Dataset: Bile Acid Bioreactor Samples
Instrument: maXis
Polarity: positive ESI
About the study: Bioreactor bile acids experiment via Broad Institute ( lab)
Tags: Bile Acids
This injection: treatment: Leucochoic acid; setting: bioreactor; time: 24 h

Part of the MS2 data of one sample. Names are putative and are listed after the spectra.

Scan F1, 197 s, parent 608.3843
87.044:61[C4H7O2+] 89.059:365[C4H9O2+] 131.069:76 133.086:999[C6H13O3+] 134.089:80 175.097:115 177.111:366[C8H17O4+] 221.138:151[C10H21O5+] 229.101:40 230.103:46 265.161:48 309.192:41[C14H29O7+] 591.358:144 592.365:45
Scan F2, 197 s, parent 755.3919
86.096:59[C5H12N+] 167.081:54[C8H11N2O2+] 184.107:71[C8H14N3O2+] 212.103:792[C9H14N3O3+] 213.106:83 229.155:999[C11H21N2O3+] 230.113:82 230.155:145 244.128:138 309.154:61 316.149:105 343.198:82 413.199:48 440.250:759 441.253:232 482.229:44 527.246:55 755.394:75[C33H55N8O12+ (precursor)]
Scan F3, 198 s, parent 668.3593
184.108:105[C8H14N3O2+] 195.077:53[C9H11N2O3+] 201.124:86[C9H17N2O3+] 212.103:586[C9H14N3O3+] 213.106:51 229.118:46 229.154:999[C11H21N2O3+] 230.158:123 309.149:48 326.170:45 343.197:73 440.249:382 441.253:82
Scan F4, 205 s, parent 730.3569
129.102:62[C6H13N2O+] 147.113:73[C6H15N2O2+] 217.134:212[C13H17N2O+] 226.155:145[C11H20N3O2+] 244.166:999[C11H22N3O3+] 245.130:59 245.169:141 340.134:204 344.182:83 391.235:45 459.205:48 488.286:140 730.359:772[C35H52N7O8S+ (precursor)]
Scan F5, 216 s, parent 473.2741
120.080:126[C8H10N+] 183.150:104[C10H19N2O+] 217.133:323[C13H17N2O+] 218.135:67 229.155:999[C11H21N2O3+] 230.158:98 245.127:79
Scan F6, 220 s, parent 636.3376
116.070:95[C5H10NO2+] 120.081:56[C8H10N+] 136.074:49 211.145:44[C11H19N2O2+] 233.128:999[C13H17N2O2+] 233.164:209[C14H21N2O+] 234.132:161 261.123:644[C14H17N2O3+] 261.158:147 262.127:138 279.134:172 358.209:41 376.185:226 377.189:90
Scan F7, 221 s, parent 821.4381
155.082:77[C7H11N2O2+] 169.134:259[C9H17N2O+] 215.139:926 216.144:86 272.160:387 338.135:213 367.234:101 385.243:421 386.244:90 409.207:382 410.211:74 437.202:999 438.206:204 550.287:446 551.287:121 581.363:255 607.307:257 608.310:99
Scan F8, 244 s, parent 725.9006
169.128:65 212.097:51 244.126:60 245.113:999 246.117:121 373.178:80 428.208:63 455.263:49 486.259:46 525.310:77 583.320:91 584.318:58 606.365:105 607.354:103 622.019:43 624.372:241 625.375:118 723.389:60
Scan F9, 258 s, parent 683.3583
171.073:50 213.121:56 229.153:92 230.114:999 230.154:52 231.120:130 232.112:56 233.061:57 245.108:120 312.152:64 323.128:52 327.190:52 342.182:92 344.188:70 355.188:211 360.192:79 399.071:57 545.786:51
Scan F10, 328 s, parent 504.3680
131.085:169[C10H11+] 132.102:999[C6H14NO2+] 171.119:173[C13H15+] 199.148:217[C15H19+] 209.130:467[C16H17+] 213.162:321[C16H21+] 214.142:283[C11H20NO3+] 227.144:419[C16H19O+] 227.179:180[C17H23+] 229.161:214[C16H21O+] 239.175:174 241.154:229 243.179:207 295.207:190 319.241:437 337.249:810 338.255:225 468.344:289[C30H46NO3+ loss of 2 H2O]

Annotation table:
F1 (608.3843): Level 3: C26H54O14 | [M+NH4]+ | HO-PEG13-OH or isomer | OCCOCCOCCOCCOCCOCCOCCOCCOCCOCCOCCOCCOCCO
F2 (755.3919): Likely formula C33H54N8O12 ([M+H]+, ion C33H55N8O12+).
F3 (668.3593): Likely formula C30H49N7O10 ([M+H]+, ion C30H50N7O10+).
F4 (730.3569): Likely formula C35H51N7O8S ([M+H]+, ion C35H52N7O8S+).
Chance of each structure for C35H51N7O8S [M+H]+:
- 23% CSCCC(NC(=O)C1CCC(=O)N1)C(=O)N1CCCC1C(=O)NC(Cc1ccccc1)C(=O)N1CCCC1C(=O)NC(CCCCN)C(=O)O (in silico)
- 77% other
F5 (473.2741): The ion is C25H37N4O5+. Likely class: Polypeptides.
F6 (636.3376): Likely formula C34H45N5O7 ([M+H]+, ion C34H46N5O7+).
Chance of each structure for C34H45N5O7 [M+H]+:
- 7% CCC(C)C(NC(=O)C(N)Cc1ccccc1)C(=O)N1CCCC1C(=O)NC(Cc1ccc(O)cc1)C(=O)N1CCCC1C(=O)O (in silico)
- 5% CC(C)CC(NC(=O)C(N)Cc1ccccc1)C(=O)N1CCCC1C(=O)NC(Cc1ccc(O)cc1)C(=O)N1CCCC1C(=O)O (in silico)
- 88% other
F7 (821.4381): Likely formula C38H60N8O12 ([M+H]+, ion C38H61N8O12+).
Chance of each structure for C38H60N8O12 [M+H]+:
- 20% CC(C)CC(NC(=O)C(NC(=O)C1CCCN1C(=O)C(CCC(=O)O)NC(=O)C1CCC(=O)N1)C(C)C)C(=O)NCC(=O)N1CCCC1C(=O)NC(C(=O)O)C(C)C (in silico)
- 80% other
F8 (725.9006): Unknown.
F9 (683.3583): No annotation.
F10 (504.3680): The ion is C30H50NO5+.
